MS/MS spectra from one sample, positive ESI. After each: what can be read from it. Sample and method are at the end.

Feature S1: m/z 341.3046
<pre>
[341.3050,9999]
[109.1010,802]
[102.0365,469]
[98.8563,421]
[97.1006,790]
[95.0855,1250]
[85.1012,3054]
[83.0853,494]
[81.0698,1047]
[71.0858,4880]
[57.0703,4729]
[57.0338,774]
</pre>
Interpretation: Composition C21H41O3+; not identified further. Observed at 507 s.
Annotated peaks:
- 57.0338 C3H5O+
- 57.0703 C4H9+
- 71.0858 C5H11+
- 81.0698 C6H9+
- 83.0853 C6H11+
- 85.1012 C6H13+
- 95.0855 C7H11+
- 97.1006 C7H13+
- 109.1010 C8H13+
- 341.3050 C21H41O3+ (precursor)

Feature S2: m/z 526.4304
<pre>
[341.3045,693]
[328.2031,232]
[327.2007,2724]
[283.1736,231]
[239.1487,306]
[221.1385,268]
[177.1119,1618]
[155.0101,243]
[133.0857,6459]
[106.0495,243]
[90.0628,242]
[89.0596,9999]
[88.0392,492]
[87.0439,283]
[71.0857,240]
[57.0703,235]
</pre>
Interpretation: Ion C27H60NO8+, likely [M+NH4]+ of C27H56O8; structure open. Class: Organooxygen compounds. Observed at 442 s.
Candidates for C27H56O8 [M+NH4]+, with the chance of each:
- CCCCCCCCCCCCCOCCOCCOCCOCCOCCOCCOCCO: 0.19
- CCCCCCCCCCCC(C)OCCOCCOCCOCCOCCOCCOCCO (in silico): 0.10
- none of these: 0.71
Annotated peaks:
- 327.2007 C14H31O8+

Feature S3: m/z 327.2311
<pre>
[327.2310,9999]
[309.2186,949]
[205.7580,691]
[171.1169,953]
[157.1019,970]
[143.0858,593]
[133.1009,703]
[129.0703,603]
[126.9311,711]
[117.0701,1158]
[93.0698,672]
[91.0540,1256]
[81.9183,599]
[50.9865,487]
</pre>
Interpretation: Composition C22H31O2+; not identified further. Observed at 461 s.
Candidates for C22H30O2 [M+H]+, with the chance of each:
- 3b-Hydroxydesogestrel, C#CC1(O)CCC2C3CCC4=CC(O)CCC4C3C(=C)CC21CC: 0.28
- 2-Hydroxydesogestrel, C#CC1(O)CCC2C3CCC4=CCC(O)CC4C3C(=C)CC21CC: 0.12
- CCC12CCC3C4CCC(=O)C=C4CCC3C1CCC21C=CCO1: 0.09
- none of these: 0.51
Annotated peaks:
- 91.0540 C7H7+
- 93.0698 C7H9+
- 117.0701 C9H9+
- 129.0703 C10H9+
- 133.1009 C10H13+
- 143.0858 C11H11+
- 157.1019 C12H13+
- 171.1169 C13H15+
- 327.2310 C22H31O2+ (precursor)

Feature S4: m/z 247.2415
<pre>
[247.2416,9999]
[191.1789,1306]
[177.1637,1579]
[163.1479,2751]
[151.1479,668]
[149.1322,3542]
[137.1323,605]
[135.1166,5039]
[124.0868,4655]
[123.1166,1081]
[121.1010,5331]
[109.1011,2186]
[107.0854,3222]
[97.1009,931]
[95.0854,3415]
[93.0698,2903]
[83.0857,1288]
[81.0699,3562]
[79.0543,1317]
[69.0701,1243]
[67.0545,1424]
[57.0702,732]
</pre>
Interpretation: Composition C18H31+; not identified further. Observed at 500 s.
Annotated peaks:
- 57.0702 C4H9+
- 67.0545 C5H7+
- 69.0701 C5H9+
- 79.0543 C6H7+
- 81.0699 C6H9+
- 83.0857 C6H11+
- 93.0698 C7H9+
- 95.0854 C7H11+
- 97.1009 C7H13+
- 107.0854 C8H11+
- 109.1011 C8H13+
- 121.1010 C9H13+
- 123.1166 C9H15+
- 135.1166 C10H15+
- 137.1323 C10H17+
- 149.1322 C11H17+
- 151.1479 C11H19+
- 163.1479 C12H19+
- 177.1637 C13H21+
- 191.1789 C14H23+
- 247.2416 C18H31+ (precursor)

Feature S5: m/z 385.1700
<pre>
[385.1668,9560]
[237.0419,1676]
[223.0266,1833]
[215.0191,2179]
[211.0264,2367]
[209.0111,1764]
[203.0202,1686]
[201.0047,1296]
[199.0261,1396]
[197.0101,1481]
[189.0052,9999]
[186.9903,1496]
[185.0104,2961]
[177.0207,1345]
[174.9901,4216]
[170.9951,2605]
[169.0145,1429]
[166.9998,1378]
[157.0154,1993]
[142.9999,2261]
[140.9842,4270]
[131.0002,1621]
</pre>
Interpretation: Not annotated. Observed at 464 s.

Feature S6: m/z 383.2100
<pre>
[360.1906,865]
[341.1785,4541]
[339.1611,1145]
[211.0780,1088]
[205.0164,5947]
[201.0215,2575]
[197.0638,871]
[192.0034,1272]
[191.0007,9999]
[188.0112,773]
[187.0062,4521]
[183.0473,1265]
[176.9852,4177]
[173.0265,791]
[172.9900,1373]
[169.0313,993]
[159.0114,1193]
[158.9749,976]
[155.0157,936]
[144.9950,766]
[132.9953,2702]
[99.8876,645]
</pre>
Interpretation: No confident match or formula. Observed at 502 s.

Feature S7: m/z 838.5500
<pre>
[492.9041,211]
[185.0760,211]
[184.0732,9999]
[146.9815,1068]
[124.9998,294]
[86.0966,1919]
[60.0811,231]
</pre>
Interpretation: No confident match or formula. Observed at 500 s.

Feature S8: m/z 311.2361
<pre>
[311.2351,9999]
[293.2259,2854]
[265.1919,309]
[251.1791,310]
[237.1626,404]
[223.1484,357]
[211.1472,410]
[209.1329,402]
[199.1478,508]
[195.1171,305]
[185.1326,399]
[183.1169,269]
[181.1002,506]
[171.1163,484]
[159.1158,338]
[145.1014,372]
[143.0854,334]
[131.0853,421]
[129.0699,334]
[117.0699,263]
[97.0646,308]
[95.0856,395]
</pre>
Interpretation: Composition C22H31O+; not identified further. Observed at 439 s.
Annotated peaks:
- 95.0856 C7H11+
- 97.0646 C6H9O+
- 117.0699 C9H9+
- 129.0699 C10H9+
- 131.0853 C10H11+
- 143.0854 C11H11+
- 145.1014 C11H13+
- 159.1158 C12H15+
- 171.1163 C13H15+
- 181.1002 C14H13+
- 183.1169 C14H15+
- 185.1326 C14H17+
- 195.1171 C15H15+
- 199.1478 C15H19+
- 209.1329 C16H17+
- 211.1472 C16H19+
- 223.1484 C17H19+
- 237.1626 C18H21+
- 251.1791 C19H23+
- 293.2259 C22H29+
- 311.2351 C22H31O+ (precursor)

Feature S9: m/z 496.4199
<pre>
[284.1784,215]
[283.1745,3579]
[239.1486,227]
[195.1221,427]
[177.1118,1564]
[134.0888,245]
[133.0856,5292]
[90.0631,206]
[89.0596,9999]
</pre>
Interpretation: Ion C26H58NO7+, likely [M+NH4]+ of C26H54O7; structure open. Observed at 467 s.
Candidates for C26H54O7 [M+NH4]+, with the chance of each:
- 3,6,9,12,15,18-Hexaoxadotriacontan-1-ol, CCCCCCCCCCCCCCOCCOCCOCCOCCOCCOCCO: 0.30
- CCCCCCCCCCCCC(C)OCCOCCOCCOCCOCCOCCO (in silico): 0.07
- none of these: 0.63
Annotated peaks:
- 195.1221 C8H19O5+
- 283.1745 C12H27O7+

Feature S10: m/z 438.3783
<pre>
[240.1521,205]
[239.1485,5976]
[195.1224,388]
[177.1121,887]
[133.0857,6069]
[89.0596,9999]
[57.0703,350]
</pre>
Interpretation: Ion C23H52NO6+, likely [M+NH4]+ of C23H48O6; structure open. Observed at 443 s.
Candidates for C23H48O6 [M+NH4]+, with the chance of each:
- 2-[2-[2-[2-(2-tridecoxyethoxy)ethoxy]ethoxy]ethoxy]ethanol, CCCCCCCCCCCCCOCCOCCOCCOCCOCCO: 0.13
- CCCCCCCCCCCC(C)OCCOCCOCCOCCOCCO (in silico): 0.08
- CCCCCCCC(CCCCC)OCCOCCOCCOCCOCCO: 0.03
- none of these: 0.76
Annotated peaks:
- 239.1485 C10H23O6+

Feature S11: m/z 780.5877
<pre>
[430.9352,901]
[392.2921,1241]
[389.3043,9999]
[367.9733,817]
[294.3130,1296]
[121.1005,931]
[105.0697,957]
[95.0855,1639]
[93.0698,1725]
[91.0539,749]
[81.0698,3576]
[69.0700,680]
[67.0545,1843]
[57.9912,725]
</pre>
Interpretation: Composition C45H83NO7P+; not identified further. Observed at 518 s.
Annotated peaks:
- 67.0545 C5H7+
- 69.0700 C5H9+
- 81.0698 C6H9+
- 91.0539 C7H7+
- 93.0698 C7H9+
- 95.0855 C7H11+
- 105.0697 C8H9+
- 121.1005 C9H13+
- 389.3043 C25H41O3+
- 392.2921 C20H43NO4P+

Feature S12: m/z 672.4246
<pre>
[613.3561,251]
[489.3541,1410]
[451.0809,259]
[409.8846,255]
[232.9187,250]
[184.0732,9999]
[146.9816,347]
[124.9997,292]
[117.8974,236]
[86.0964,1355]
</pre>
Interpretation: No annotation. Observed at 429 s.

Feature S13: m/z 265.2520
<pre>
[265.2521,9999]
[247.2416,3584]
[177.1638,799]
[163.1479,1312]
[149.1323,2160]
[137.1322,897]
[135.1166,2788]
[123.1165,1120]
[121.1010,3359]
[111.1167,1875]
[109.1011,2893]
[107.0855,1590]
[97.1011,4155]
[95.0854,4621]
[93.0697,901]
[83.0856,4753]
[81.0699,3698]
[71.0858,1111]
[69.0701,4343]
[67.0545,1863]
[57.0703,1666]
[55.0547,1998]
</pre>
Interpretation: C18H34O2, seen as [M+H-H2O]+: FA 18:1. The chain is known only by its carbons and double bonds. Observed at 502 s.
Annotated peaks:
- 55.0547 C4H7+
- 57.0703 C4H9+
- 67.0545 C5H7+
- 69.0701 C5H9+
- 71.0858 C5H11+
- 81.0699 C6H9+
- 83.0856 C6H11+
- 93.0697 C7H9+
- 95.0854 C7H11+
- 97.1011 C7H13+
- 107.0855 C8H11+
- 109.1011 C8H13+
- 111.1167 C8H15+
- 121.1010 C9H13+
- 123.1165 C9H15+
- 135.1166 C10H15+
- 137.1322 C10H17+
- 149.1323 C11H17+
- 163.1479 C12H19+
- 177.1638 C13H21+
- 247.2416 C18H31+
- 265.2521 C18H33O+ (precursor)

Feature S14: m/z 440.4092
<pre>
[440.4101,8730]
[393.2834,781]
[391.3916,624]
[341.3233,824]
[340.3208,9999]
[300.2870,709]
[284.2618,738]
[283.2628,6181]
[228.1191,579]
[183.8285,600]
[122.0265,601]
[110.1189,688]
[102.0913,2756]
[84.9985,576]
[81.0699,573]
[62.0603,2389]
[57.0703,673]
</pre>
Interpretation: Ion C27H54NO3+, likely [M+H]+ of C27H53NO3; structure open. Observed at 427 s.
Candidates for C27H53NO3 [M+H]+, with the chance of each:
- CCCCCCCCCCCCCCCC(=O)OCCN1C(C)(C)CC(O)CC1(C)C (in silico): 0.20
- none of these: 0.80
Annotated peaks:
- 57.0703 C4H9+
- 62.0603 C2H8NO+
- 81.0699 C6H9+
- 102.0913 C5H12NO+
- 283.2628 C18H35O2+
- 340.3208 C21H42NO2+
- 440.4101 C27H54NO3+ (precursor)

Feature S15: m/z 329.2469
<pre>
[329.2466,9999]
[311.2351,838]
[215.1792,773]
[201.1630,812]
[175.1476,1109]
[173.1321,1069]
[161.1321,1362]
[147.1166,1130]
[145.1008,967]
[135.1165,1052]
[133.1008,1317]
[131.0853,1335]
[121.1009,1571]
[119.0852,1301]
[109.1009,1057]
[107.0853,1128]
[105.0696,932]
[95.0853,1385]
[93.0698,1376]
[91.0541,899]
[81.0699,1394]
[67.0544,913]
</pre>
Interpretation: Composition C22H33O2+; not identified further. Observed at 462 s.
Annotated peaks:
- 67.0544 C5H7+
- 81.0699 C6H9+
- 91.0541 C7H7+
- 93.0698 C7H9+
- 95.0853 C7H11+
- 105.0696 C8H9+
- 107.0853 C8H11+
- 109.1009 C8H13+
- 119.0852 C9H11+
- 121.1009 C9H13+
- 131.0853 C10H11+
- 133.1008 C10H13+
- 135.1165 C10H15+
- 145.1008 C11H13+
- 147.1166 C11H15+
- 161.1321 C12H17+
- 173.1321 C13H17+
- 175.1476 C13H19+
- 201.1630 C15H21+
- 215.1792 C16H23+
- 329.2466 C22H33O2+ (precursor)

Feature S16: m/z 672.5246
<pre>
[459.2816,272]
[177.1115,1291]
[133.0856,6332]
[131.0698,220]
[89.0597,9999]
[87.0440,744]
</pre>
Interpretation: Ion C34H74NO11+, likely [M+NH4]+ of C34H70O11; structure open. Observed at 459 s.
Candidates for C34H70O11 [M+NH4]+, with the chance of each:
- CCCCCCCCCCCCCCOCCOCCOCCOCCOCCOCCOCCOCCOCCOCCO: 0.28
- CCCCCCCCCCCCC(C)OCCOCCOCCOCCOCCOCCOCCOCCOCCOCCO (in silico): 0.05
- none of these: 0.67
Annotated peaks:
- 87.0440 C4H7O2+
- 89.0597 C4H9O2+
- 133.0856 C6H13O3+
- 177.1115 C8H17O4+

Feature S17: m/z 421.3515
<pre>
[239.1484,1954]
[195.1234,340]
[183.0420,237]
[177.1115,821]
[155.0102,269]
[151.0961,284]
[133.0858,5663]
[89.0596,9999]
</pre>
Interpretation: Ion C23H49O6+, likely [M+H]+ of C23H48O6; structure open. Observed at 445 s.
Candidates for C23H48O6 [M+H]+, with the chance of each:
- 2-[2-[2-[2-(2-tridecoxyethoxy)ethoxy]ethoxy]ethoxy]ethanol, CCCCCCCCCCCCCOCCOCCOCCOCCOCCO: 0.16
- CCCCCCCCCCCC(C)OCCOCCOCCOCCOCCO (in silico): 0.08
- none of these: 0.76
Annotated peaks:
- 239.1484 C10H23O6+

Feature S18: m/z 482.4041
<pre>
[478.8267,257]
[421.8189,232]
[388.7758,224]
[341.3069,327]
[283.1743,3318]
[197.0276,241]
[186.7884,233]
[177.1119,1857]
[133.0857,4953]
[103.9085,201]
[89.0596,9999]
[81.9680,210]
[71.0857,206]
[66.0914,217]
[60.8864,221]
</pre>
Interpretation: Ion C25H56NO7+, likely [M+NH4]+ of C25H52O7; structure open. Observed at 441 s.
Candidates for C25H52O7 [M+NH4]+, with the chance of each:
- CCCCCCCCCCCCCOCCOCCOCCOCCOCCOCCO: 0.28
- CCCCCCCCCCCC(C)OCCOCCOCCOCCOCCOCCO (in silico): 0.06
- none of these: 0.66
Annotated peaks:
- 283.1743 C12H27O7+

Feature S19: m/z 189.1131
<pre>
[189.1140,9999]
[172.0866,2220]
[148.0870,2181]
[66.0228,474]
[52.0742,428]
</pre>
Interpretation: Composition C10H13N4+; not identified further. Observed at 521 s.
Annotated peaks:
- 148.0870 C8H10N3+
- 172.0866 C10H10N3+
- 189.1140 C10H13N4+ (precursor)

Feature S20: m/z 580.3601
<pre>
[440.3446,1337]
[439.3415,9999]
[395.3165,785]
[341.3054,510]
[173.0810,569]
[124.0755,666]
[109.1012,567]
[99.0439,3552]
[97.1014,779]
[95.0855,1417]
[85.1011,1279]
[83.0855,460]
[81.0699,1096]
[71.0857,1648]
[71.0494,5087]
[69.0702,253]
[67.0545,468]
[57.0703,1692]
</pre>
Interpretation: Composition C28H55NO9P+; not identified further. Class: Glycerophospholipids. Observed at 432 s.
Annotated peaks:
- 57.0703 C4H9+
- 67.0545 C5H7+
- 71.0494 C4H7O+
- 71.0857 C5H11+
- 81.0699 C6H9+
- 83.0855 C6H11+
- 85.1011 C6H13+
- 95.0855 C7H11+
- 97.1014 C7H13+
- 99.0439 C5H7O2+
- 109.1012 C8H13+
- 124.0755 C7H10NO+
- 173.0810 C8H13O4+
- 341.3054 C21H41O3+
- 395.3165 C24H43O4+
- 439.3415 C26H47O5+

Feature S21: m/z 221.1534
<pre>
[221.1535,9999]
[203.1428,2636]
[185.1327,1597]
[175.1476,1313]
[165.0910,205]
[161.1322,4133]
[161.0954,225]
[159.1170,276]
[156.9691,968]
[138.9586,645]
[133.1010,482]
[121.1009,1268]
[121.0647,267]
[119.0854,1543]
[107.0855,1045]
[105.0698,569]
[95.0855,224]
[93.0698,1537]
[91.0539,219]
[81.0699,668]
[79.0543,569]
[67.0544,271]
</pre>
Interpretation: Composition C14H21O2+; not identified further. Observed at 468 s.
Annotated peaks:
- 67.0544 C5H7+
- 79.0543 C6H7+
- 81.0699 C6H9+
- 91.0539 C7H7+
- 93.0698 C7H9+
- 95.0855 C7H11+
- 105.0698 C8H9+
- 107.0855 C8H11+
- 119.0854 C9H11+
- 121.0647 C8H9O+
- 121.1009 C9H13+
- 133.1010 C10H13+
- 159.1170 C12H15+
- 161.0954 C11H13O+
- 161.1322 C12H17+
- 165.0910 C10H13O2+
- 175.1476 C13H19+
- 185.1327 C14H17+
- 203.1428 C14H19O+
- 221.1535 C14H21O2+ (precursor)

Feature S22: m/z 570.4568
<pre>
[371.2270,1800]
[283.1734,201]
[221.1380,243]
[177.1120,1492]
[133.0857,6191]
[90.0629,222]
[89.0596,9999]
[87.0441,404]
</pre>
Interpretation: Ion C29H64NO9+, likely [M+NH4]+ of C29H60O9; structure open. Observed at 441 s.
Candidates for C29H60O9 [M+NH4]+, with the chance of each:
- CCCCCCCCCCCC(C)OCCOCCOCCOCCOCCOCCOCCOCCO: 0.26
- CCCCCCCCCCCCCOCCOCCOCCOCCOCCOCCOCCOCCO: 0.14
- CCCCCCCCCCC(CC)OCCOCCOCCOCCOCCOCCOCCOCCO (in silico): 0.04
- CCCCCCC(CCCCCC)OCCOCCOCCOCCOCCOCCOCCOCCO (in silico): 0.03
- none of these: 0.53
Annotated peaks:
- 87.0441 C4H7O2+
- 89.0596 C4H9O2+
- 133.0857 C6H13O3+
- 177.1120 C8H17O4+
- 371.2270 C16H35O9+

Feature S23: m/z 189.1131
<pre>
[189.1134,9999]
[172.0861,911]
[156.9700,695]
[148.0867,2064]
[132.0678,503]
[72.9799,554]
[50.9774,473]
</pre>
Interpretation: Composition C10H13N4+; not identified further. Observed at 490 s.
Annotated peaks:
- 132.0678 C8H8N2+•
- 148.0867 C8H10N3+
- 172.0861 C10H10N3+
- 189.1134 C10H13N4+ (precursor)

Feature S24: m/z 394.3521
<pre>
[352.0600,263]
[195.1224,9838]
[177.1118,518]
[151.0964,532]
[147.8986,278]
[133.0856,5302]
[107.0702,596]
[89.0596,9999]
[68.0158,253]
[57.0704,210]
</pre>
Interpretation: Ion C21H48NO5+, likely [M+NH4]+ of C21H44O5; structure open. Observed at 447 s.
Candidates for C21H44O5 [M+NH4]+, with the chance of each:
- 2-[2-[2-(2-tridecoxyethoxy)ethoxy]ethoxy]ethanol, CCCCCCCCCCCCCOCCOCCOCCOCCO: 0.13
- 2-[2-[2-(2-tridecan-7-yloxyethoxy)ethoxy]ethoxy]ethanol, CCCCCCC(CCCCCC)OCCOCCOCCOCCO: 0.06
- CCCCCCCCCCCC(C)OCCOCCOCCOCCO (in silico): 0.04
- none of these: 0.77
Annotated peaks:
- 107.0702 C4H11O3+
- 151.0964 C6H15O4+
- 195.1224 C8H19O5+

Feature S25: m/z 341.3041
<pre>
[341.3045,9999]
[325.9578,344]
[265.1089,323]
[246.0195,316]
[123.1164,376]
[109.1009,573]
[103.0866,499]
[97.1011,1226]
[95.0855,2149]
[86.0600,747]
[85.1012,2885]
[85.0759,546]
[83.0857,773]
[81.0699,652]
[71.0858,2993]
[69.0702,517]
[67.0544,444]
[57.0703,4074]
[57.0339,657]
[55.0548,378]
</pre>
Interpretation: Composition C21H41O3+; not identified further. Observed at 427 s.
Annotated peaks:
- 55.0548 C4H7+
- 57.0339 C3H5O+
- 57.0703 C4H9+
- 67.0544 C5H7+
- 69.0702 C5H9+
- 71.0858 C5H11+
- 81.0699 C6H9+
- 83.0857 C6H11+
- 85.1012 C6H13+
- 95.0855 C7H11+
- 97.1011 C7H13+
- 109.1009 C8H13+
- 123.1164 C9H15+
- 341.3045 C21H41O3+ (precursor)

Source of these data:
Organism: Mus musculus
MS platform: Q Exactive
Study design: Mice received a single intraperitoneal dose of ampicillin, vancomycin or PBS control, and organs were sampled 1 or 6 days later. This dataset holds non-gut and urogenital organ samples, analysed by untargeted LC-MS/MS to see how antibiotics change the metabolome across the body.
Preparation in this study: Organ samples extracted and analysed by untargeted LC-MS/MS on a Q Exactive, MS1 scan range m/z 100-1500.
Sex: female
Study: ABX 3D Mouse Plates 22-28
Accession: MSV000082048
